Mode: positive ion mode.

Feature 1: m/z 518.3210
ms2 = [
    (86.097, 160, "C5H12N+"),
    (104.107, 999, "C5H14NO+"),
    (146.982, 168, "C2H5NaO4P+"),
    (313.274, 77, "C19H37O3+"),
    (459.248, 355, "C21H41NaO7P+ (loss of C3H9N)"),
    (460.252, 37),
    (518.322, 76, "C24H50NNaO7P+ (precursor)")
]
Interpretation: LPC 16:0, C24H50NO7P, [M+Na]+ (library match). RT 378 s.

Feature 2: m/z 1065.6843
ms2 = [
    (86.097, 149, "C5H12N+"),
    (104.107, 999, "C5H14NO+"),
    (105.110, 21),
    (146.982, 120, "C2H5NaO4P+"),
    (339.290, 35),
    (485.264, 235),
    (544.338, 178)
]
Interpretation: The ion is C52H104N2NaO14P2+. Likely class: Glycerophospholipids. Estimated probability 0.99. RT 383 s.

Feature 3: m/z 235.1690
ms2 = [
    (57.070, 190, "C4H9+"),
    (58.961, 15),
    (70.003, 14),
    (85.041, 16),
    (100.910, 18),
    (101.080, 18),
    (136.130, 17),
    (179.107, 289, "C11H15O2+ (loss of C4H8)"),
    (188.924, 23),
    (193.930, 41),
    (211.941, 30),
    (235.169, 999, "C15H23O2+ (precursor)")
]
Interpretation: Likely formula C15H22O2 ([M+H]+, ion C15H23O2+). Estimated probability 0.97. RT 378 s.
Chance of each structure for C15H22O2 [M+H]+: 3,5-Ditert-butyl-4-hydroxybenzaldehyde, CC(C)(C)c1cc(C=O)cc(C(C)(C)C)c1O: 46%; 3,5-Di-tert-butylsalicylaldehyde, CC(C)(C)c1cc(C=O)c(O)c(C(C)(C)C)c1: 7%; not listed: 47%

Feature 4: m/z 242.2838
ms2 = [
    (57.070, 436, "C4H9+"),
    (71.086, 383, "C5H11+"),
    (85.101, 224, "C6H13+"),
    (155.048, 11),
    (183.902, 9),
    (190.065, 9),
    (242.284, 999, "C16H36N+ (precursor)")
]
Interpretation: The ion is C16H36N+. Likely class: Organonitrogen compounds. Estimated probability 1.00. RT 377 s.

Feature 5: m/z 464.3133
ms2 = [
    (67.055, 67, "C5H7+"),
    (69.070, 65, "C5H9+"),
    (70.065, 56, "C4H8N+"),
    (81.070, 99, "C6H9+"),
    (83.086, 59, "C6H11+"),
    (84.081, 117, "C5H10N+"),
    (95.086, 111, "C7H11+"),
    (98.984, 68, "H4O4P+"),
    (109.101, 55, "C8H13+"),
    (155.010, 77, "C3H8O5P+"),
    (173.021, 43, "C3H10O6P+"),
    (292.300, 999, "C20H38N+"),
    (293.303, 70),
    (310.310, 639, "C20H40NO+"),
    (311.314, 50),
    (390.277, 70, "C20H41NO4P+ (loss of C3H6O2)"),
    (446.303, 269, "C23H45NO5P+ (loss of H2O)"),
    (464.314, 263, "C23H47NO6P+ (precursor)")
]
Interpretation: Likely formula C23H46NO6P ([M+H]+, ion C23H47NO6P+). Likely class: Glycerophospholipids. Estimated probability 0.98. RT 390 s.
Chance of each structure for C23H46NO6P [M+H]+: CCCCCC=CCC=CCCCCCCCCNCCOP(=O)(O)OCC(O)CO (in silico): 13%; not listed: 87%

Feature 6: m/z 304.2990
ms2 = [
    (58.066, 159, "C3H8N+"),
    (91.054, 546, "C7H7+"),
    (212.237, 258, "C14H30N+ (loss of C7H8)"),
    (213.241, 25),
    (304.300, 999, "C21H38N+ (precursor)")
]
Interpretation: Benzododecinium, CCCCCCCCCCCC[N+](C)(C)Cc1ccccc1 or a close isomer (C21H38N, [M]+). Likely class: Benzene and substituted derivatives. Estimated probability 0.97. RT 379 s.
Chance of each structure for C21H38N [M]+: Benzododecinium, CCCCCCCCCCCC[N+](C)(C)Cc1ccccc1: 97%; not listed: 3%

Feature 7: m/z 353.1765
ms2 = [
    (67.055, 26, "C5H7+"),
    (69.070, 26, "C5H9+"),
    (81.070, 27, "C6H9+"),
    (104.107, 24, "C5H14NO+"),
    (143.073, 32, "C5H8FN4+"),
    (145.065, 203, "C10H9O+"),
    (155.061, 80),
    (183.092, 46, "C12H11N2+"),
    (194.084, 164, "C13H10N2+•"),
    (211.110, 101, "C13H13N3+•"),
    (214.942, 24),
    (256.003, 111),
    (330.040, 46),
    (333.151, 123),
    (335.168, 210, "C20H20FN4+ (loss of H2O)"),
    (336.150, 79, "C20H19FN3O+ (loss of NH3)"),
    (337.152, 25),
    (353.177, 999, "C20H22FN4O+ (precursor)")
]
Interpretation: Best formula C20H21FN4O as [M+H]+; not identified further. RT 385 s.

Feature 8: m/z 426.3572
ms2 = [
    (60.081, 131, "C3H10N+"),
    (85.029, 999, "C4H5O2+"),
    (144.102, 35),
    (426.358, 331, "C25H48NO4+ (precursor)")
]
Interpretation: The ion is C25H48NO4+. Likely class: Fatty Acyls. Estimated probability 1.00. RT 398 s.

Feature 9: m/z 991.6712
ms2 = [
    (60.081, 34),
    (86.096, 150, "C5H12N+"),
    (104.107, 944, "C5H14NO+"),
    (125.000, 40),
    (184.073, 999, "C5H15NO4P+"),
    (478.329, 72, "C24H49NO6P+"),
    (496.340, 370, "C24H51NO7P+"),
    (497.343, 36)
]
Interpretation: The ion is C48H101N2O14P2+. Likely class: Glycerophospholipids. Estimated probability 0.98. RT 374 s.

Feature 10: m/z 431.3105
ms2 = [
    (58.934, 32),
    (60.045, 50, "C2H6NO+"),
    (83.086, 35),
    (95.086, 32),
    (97.101, 40, "C7H13+"),
    (104.108, 42, "C5H14NO+"),
    (106.050, 409, "C3H8NO3+"),
    (114.941, 35),
    (116.034, 185, "C4H6NO3+"),
    (131.084, 33),
    (145.061, 999, "C5H9N2O3+"),
    (146.064, 37),
    (187.072, 47, "C7H11N2O4+"),
    (280.264, 143, "C18H34NO+"),
    (290.335, 32),
    (298.273, 67),
    (326.269, 179, "C19H36NO3+"),
    (413.302, 60, "C22H41N2O5+ (loss of H2O)")
]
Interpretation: Likely formula C22H42N2O6 ([M+H]+, ion C22H43N2O6+). Likely class: Carboxylic acids and derivatives. Estimated probability 0.97. RT 378 s.
Chance of each structure for C22H42N2O6 [M+H]+: N-3-hydroxy-13-methyl-hexadecanoyl glycyl-serine, CC(C)CCCCCCCCCCCC(O)CC(=O)NCC(=O)NC(CO)C(=O)O: 30%; CCCCCCCCCCCCCCC(O)CC(=O)NCC(=O)NC(CO)C(=O)O (in silico): 3%; CCCC(C)CCCCCCCCCC(O)CC(=O)NCC(=O)NC(CO)C(=O)O: 3%; not listed: 64%

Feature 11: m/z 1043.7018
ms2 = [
    (60.081, 45, "C3H10N+"),
    (86.097, 166, "C5H12N+"),
    (104.107, 997, "C5H14NO+"),
    (105.111, 27),
    (125.000, 51, "C2H6O4P+"),
    (184.073, 999, "C5H15NO4P+"),
    (185.077, 21),
    (504.345, 51, "C26H51NO6P+"),
    (522.355, 301),
    (523.359, 40)
]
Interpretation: The ion is C52H105N2O14P2+. Likely class: Glycerophospholipids. Estimated probability 0.99. RT 383 s.

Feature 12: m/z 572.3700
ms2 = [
    (86.097, 133, "C5H12N+"),
    (104.107, 186, "C5H14NO+"),
    (125.000, 53, "C2H6O4P+"),
    (184.073, 999, "C5H15NO4P+")
]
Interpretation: lysophosphatidylcholine; LPC 22:4; C30H54NO7P; [M+H]+. RT 385 s.

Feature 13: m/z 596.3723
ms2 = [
    (60.081, 33),
    (72.081, 20),
    (86.097, 220, "C5H12N+"),
    (104.107, 999, "C5H14NO+"),
    (125.000, 64, "C2H6O4P+"),
    (184.073, 866, "C5H15NO4P+"),
    (253.747, 22),
    (254.160, 24)
]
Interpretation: lysophosphatidylcholine; LPC 24:6; C32H54NO7P; [M+H]+. RT 387 s.

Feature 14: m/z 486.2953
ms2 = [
    (120.966, 50),
    (145.998, 43, "C2H6NNaO3P+"),
    (176.992, 485, "C3H7NaO5P+"),
    (195.003, 38),
    (373.291, 23),
    (425.242, 80, "C21H39NaO5P+ (loss of C2H7NO)"),
    (443.254, 999, "C21H41NaO6P+ (loss of C2H5N)"),
    (444.259, 91),
    (486.297, 122, "C23H46NNaO6P+ (precursor)")
]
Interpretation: [M+Na]+ of LPE O-18:2, C23H46NO6P. Estimated probability 0.90. RT 390 s.

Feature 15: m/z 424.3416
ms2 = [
    (55.055, 29),
    (60.081, 161, "C3H10N+"),
    (69.070, 83, "C5H9+"),
    (81.070, 30),
    (83.086, 54, "C6H11+"),
    (85.029, 999, "C4H5O2+"),
    (95.086, 38),
    (97.101, 34),
    (109.101, 21),
    (144.102, 32),
    (424.342, 446, "C25H46NO4+ (precursor)")
]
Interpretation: The ion is C25H46NO4+. Likely class: Fatty Acyls. Estimated probability 1.00. RT 377 s.

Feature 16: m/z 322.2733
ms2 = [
    (51.031, 22),
    (57.071, 26),
    (62.060, 999, "C2H8NO+"),
    (81.070, 149, "C6H9+"),
    (86.922, 26),
    (95.086, 118, "C7H11+"),
    (104.107, 29),
    (108.043, 27),
    (109.101, 62, "C8H13+"),
    (121.102, 34),
    (157.804, 33),
    (169.983, 29),
    (184.074, 30),
    (243.212, 43),
    (322.274, 166, "C20H36NO2+ (precursor)")
]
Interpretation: [M+H]+ of NAE 18:3, C20H35NO2 (rule-based lipid annotation). Double-bond position and branching are not determined. RT 392 s.

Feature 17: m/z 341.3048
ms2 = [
    (55.055, 77, "C4H7+"),
    (57.034, 185, "C3H5O+"),
    (57.070, 657, "C4H9+"),
    (67.055, 105, "C5H7+"),
    (69.070, 134, "C5H9+"),
    (71.086, 544, "C5H11+"),
    (81.070, 204, "C6H9+"),
    (83.086, 144, "C6H11+"),
    (85.101, 328, "C6H13+"),
    (89.060, 44),
    (95.086, 320, "C7H11+"),
    (97.101, 140, "C7H13+"),
    (103.075, 44, "C5H11O2+"),
    (109.101, 150, "C8H13+"),
    (111.117, 61, "C8H15+"),
    (123.116, 57, "C9H15+"),
    (285.279, 65, "C18H37O2+ (loss of C3H4O)"),
    (341.305, 999, "C21H41O3+ (precursor)")
]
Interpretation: The ion is C21H41O3+. Likely class: Glycerolipids. Estimated probability 1.00. RT 400 s.

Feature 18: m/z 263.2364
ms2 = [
    (67.055, 345, "C5H7+"),
    (81.070, 614, "C6H9+"),
    (83.086, 146, "C6H11+"),
    (93.070, 165, "C7H9+"),
    (95.086, 727, "C7H11+"),
    (107.085, 171, "C8H11+"),
    (109.101, 397, "C8H13+"),
    (119.086, 145, "C9H11+"),
    (121.101, 252, "C9H13+"),
    (123.117, 191, "C9H15+"),
    (133.101, 186, "C10H13+"),
    (135.117, 219, "C10H15+"),
    (147.117, 158, "C11H15+"),
    (149.133, 211, "C11H17+"),
    (161.133, 190, "C12H17+"),
    (163.148, 152, "C12H19+"),
    (245.227, 503, "C18H29+ (loss of H2O)"),
    (263.237, 999, "C18H31O+ (precursor)")
]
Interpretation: The ion is C18H31O+. Likely class: Fatty Acyls. Estimated probability 1.00. RT 384 s.

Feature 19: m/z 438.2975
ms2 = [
    (58.066, 22),
    (69.070, 32),
    (83.086, 29, "C6H11+"),
    (84.081, 117, "C5H10N+"),
    (95.085, 21, "C7H11+"),
    (97.101, 22, "C7H13+"),
    (155.010, 58, "C3H8O5P+"),
    (266.284, 999, "C18H36N+"),
    (267.288, 80),
    (284.295, 463, "C18H38NO+"),
    (285.298, 37),
    (364.261, 57, "C18H39NO4P+ (loss of C3H6O2)"),
    (420.287, 186, "C21H43NO5P+ (loss of H2O)"),
    (438.298, 170, "C21H45NO6P+ (precursor)")
]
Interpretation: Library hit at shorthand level: LPE O-16:1 | C21H44NO6P | [M+H]+. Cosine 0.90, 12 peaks. RT 380 s.

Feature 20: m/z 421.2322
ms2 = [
    (120.966, 10),
    (141.088, 21, "C6H14NaO2+"),
    (146.982, 456, "C2H5NaO4P+"),
    (203.045, 79, "C6H13NaO4P+"),
    (221.055, 130, "C6H15NaO5P+"),
    (321.144, 338, "C12H27NaO6P+"),
    (421.233, 999, "C18H39NaO7P+ (precursor)")
]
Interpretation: Likely formula C18H39O7P ([M+Na]+, ion C18H39NaO7P+). Likely class: Organic phosphoric acids and derivatives. Estimated probability 1.00. RT 391 s.
Chance of each structure for C18H39O7P [M+Na]+: Tri(butoxyethyl)phosphate, CCCCOCCOP(=O)(OCCOCCCC)OCCOCCCC: 17%; not listed: 83%

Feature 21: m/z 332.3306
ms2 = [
    (57.070, 82, "C4H9+"),
    (58.066, 65, "C3H8N+"),
    (71.086, 65, "C5H11+"),
    (72.081, 88, "C4H10N+"),
    (85.101, 49, "C6H13+"),
    (91.054, 728, "C7H7+"),
    (119.085, 37, "C9H11+"),
    (136.112, 551, "C9H14N+"),
    (137.116, 25),
    (240.268, 114, "C16H34N+ (loss of C7H8)"),
    (332.331, 999, "C23H42N+ (precursor)")
]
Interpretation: The ion is C23H42N+. Estimated probability 1.00. RT 386 s.

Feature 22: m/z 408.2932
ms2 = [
    (57.070, 68, "C4H9+"),
    (67.054, 72, "C5H7+"),
    (69.070, 448, "C5H9+"),
    (81.070, 999, "C6H9+"),
    (83.086, 89, "C6H11+"),
    (93.070, 264, "C7H9+"),
    (95.086, 732, "C7H11+"),
    (107.086, 409, "C8H11+"),
    (109.101, 515, "C8H13+"),
    (119.016, 314, "C4H7O2S+"),
    (121.101, 359, "C9H13+"),
    (123.117, 300, "C9H15+"),
    (135.117, 172, "C10H15+"),
    (136.043, 936, "C4H10NO2S+"),
    (137.133, 82, "C10H17+"),
    (149.132, 436, "C11H17+"),
    (177.164, 56, "C13H21+"),
    (244.893, 58)
]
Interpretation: Likely formula C24H41NO2S ([M+H]+, ion C24H42NO2S+). Estimated probability 0.98. RT 396 s.
Chance of each structure for C24H41NO2S [M+H]+: COC(=O)C(N)CSCC=C(C)CCC=C(C)CCC=C(C)CCC=C(C)C: 37%; COC(=O)C(CS)NCC=C(C)CCC=C(C)CCC=C(C)CCC=C(C)C: 4%; COC(=O)C(N)CSC(C=C(C)CCC=C(C)C)CC=C(C)CCC=C(C)C: 3%; not listed: 56%

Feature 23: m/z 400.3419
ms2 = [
    (57.070, 43, "C4H9+"),
    (60.081, 111, "C3H10N+"),
    (83.086, 23),
    (85.029, 999, "C4H5O2+"),
    (144.102, 25),
    (199.073, 32),
    (341.269, 54, "C20H37O4+ (loss of C3H9N)"),
    (400.342, 349, "C23H46NO4+ (precursor)")
]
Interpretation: The ion is C23H46NO4+. Likely class: Fatty Acyls. Estimated probability 1.00. RT 390 s.

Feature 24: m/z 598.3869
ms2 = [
    (60.081, 38),
    (86.097, 240, "C5H12N+"),
    (104.107, 699, "C5H14NO+"),
    (125.000, 33),
    (184.073, 999, "C5H15NO4P+"),
    (598.385, 31, "C32H57NO7P+ (precursor)")
]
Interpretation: Level 3: LPC 24:5 | C32H56NO7P | [M+H]+. The chain is known only by its carbons and double bonds. RT 400 s.

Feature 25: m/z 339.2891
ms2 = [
    (55.055, 195, "C4H7+"),
    (57.034, 206, "C3H5O+"),
    (57.070, 172, "C4H9+"),
    (67.055, 207, "C5H7+"),
    (69.070, 449, "C5H9+"),
    (71.086, 127, "C5H11+"),
    (81.070, 342, "C6H9+"),
    (83.086, 415, "C6H11+"),
    (93.070, 158, "C7H9+"),
    (95.086, 345, "C7H11+"),
    (97.101, 288, "C7H13+"),
    (107.086, 94, "C8H11+"),
    (109.101, 187, "C8H13+"),
    (111.117, 95, "C8H15+"),
    (121.101, 234, "C9H13+"),
    (135.117, 176, "C10H15+"),
    (149.133, 79, "C11H17+"),
    (339.290, 999, "C21H39O3+ (precursor)")
]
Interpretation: Likely formula C21H40O4 ([M+H-H2O]+, ion C21H39O3+). Likely class: Glycerolipids. Estimated probability 0.98. RT 374 s.

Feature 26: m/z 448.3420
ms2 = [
    (55.055, 24, "C4H7+"),
    (60.081, 232, "C3H10N+"),
    (67.055, 117, "C5H7+"),
    (69.070, 72, "C5H9+"),
    (79.055, 57, "C6H7+"),
    (81.070, 132, "C6H9+"),
    (85.029, 999, "C4H5O2+"),
    (93.070, 107, "C7H9+"),
    (95.085, 133, "C7H11+"),
    (107.085, 34, "C8H11+"),
    (119.086, 34, "C9H11+"),
    (121.101, 110, "C9H13+"),
    (131.086, 31, "C10H11+"),
    (133.101, 33, "C10H13+"),
    (144.102, 69, "C7H14NO2+"),
    (147.117, 25, "C11H15+"),
    (172.952, 26),
    (448.342, 609, "C27H46NO4+ (precursor)")
]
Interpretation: Lipid CAR 20:4 (C27H45NO4, [M+H]+), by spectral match. RT 377 s.

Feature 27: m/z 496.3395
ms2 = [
    (60.081, 53, "C3H10N+"),
    (86.097, 195, "C5H12N+"),
    (104.107, 887, "C5H14NO+"),
    (125.000, 68, "C2H6O4P+"),
    (184.073, 999, "C5H15NO4P+"),
    (313.274, 20),
    (478.330, 50, "C24H49NO6P+ (loss of H2O)"),
    (496.340, 103, "C24H51NO7P+ (precursor)")
]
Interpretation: LPC 16:0, C24H50NO7P, [M+H]+; lysophosphatidylcholine by its class-specific fragments. RT 372 s.

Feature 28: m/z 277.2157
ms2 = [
    (67.055, 332, "C5H7+"),
    (69.070, 291, "C5H9+"),
    (79.054, 279, "C6H7+"),
    (81.034, 229, "C5H5O+"),
    (81.070, 377, "C6H9+"),
    (93.070, 448, "C7H9+"),
    (95.049, 308, "C6H7O+"),
    (95.086, 216, "C7H11+"),
    (105.070, 194, "C8H9+"),
    (107.086, 316, "C8H11+"),
    (109.101, 170, "C8H13+"),
    (119.085, 192, "C9H11+"),
    (121.101, 180, "C9H13+"),
    (133.101, 207, "C10H13+"),
    (147.117, 203, "C11H15+"),
    (151.112, 314, "C10H15O+"),
    (161.133, 163, "C12H17+"),
    (277.216, 999, "C18H29O2+ (precursor)")
]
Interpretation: The ion is C18H29O2+. Estimated probability 1.00. RT 393 s.

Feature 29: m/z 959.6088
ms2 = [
    (62.061, 299, "C2H8NO+"),
    (70.065, 26),
    (72.081, 24),
    (84.081, 21),
    (86.097, 84, "C5H12N+"),
    (95.086, 26),
    (97.101, 24),
    (104.107, 55, "C5H14NO+"),
    (109.101, 21),
    (155.011, 73, "C3H8O5P+"),
    (184.073, 24),
    (265.252, 30),
    (308.295, 76, "C20H38NO+"),
    (339.290, 999, "C21H39O3+"),
    (340.293, 101),
    (419.256, 51, "C21H40O6P+"),
    (462.298, 145, "C23H45NO6P+"),
    (480.308, 207, "C23H47NO7P+")
]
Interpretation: The ion is C46H93N2O14P2+. Likely class: Glycerophospholipids. Estimated probability 0.94. RT 380 s.

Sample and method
Sample origin: Mus musculus
Instrument: Q Exactive
Run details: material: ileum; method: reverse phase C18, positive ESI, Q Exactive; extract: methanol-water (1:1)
Data set: ABX 3D Mouse Plates 1-16
Keywords: 3DMouse
